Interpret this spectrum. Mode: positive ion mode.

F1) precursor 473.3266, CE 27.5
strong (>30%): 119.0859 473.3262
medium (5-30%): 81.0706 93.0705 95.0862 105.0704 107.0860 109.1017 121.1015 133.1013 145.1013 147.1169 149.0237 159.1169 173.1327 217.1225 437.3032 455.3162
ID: Ion C29H45O5+, likely [M+H]+ of C29H44O5; structure open.
Peak assignments: 81.0706 C6H9+; 93.0705 C7H9+; 95.0862 C7H11+; 105.0704 C8H9+; 107.0860 C8H11+; 109.1017 C8H13+; 119.0859 C9H11+; 121.1015 C9H13+; 133.1013 C10H13+; 145.1013 C11H13+; 147.1169 C11H15+; 149.0237 C8H5O3+; 159.1169 C12H15+; 173.1327 C13H17+; 217.1225 C14H17O2+; 455.3162 C29H43O4+ (H2O lost); 473.3262 C29H45O5+ precursor

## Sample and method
Species named by the depositors: Perilla frutescens
Instrument: Q Exactive
Project: Reference metabolome of Perilla frutescens, several tissues, redundant spectra removed
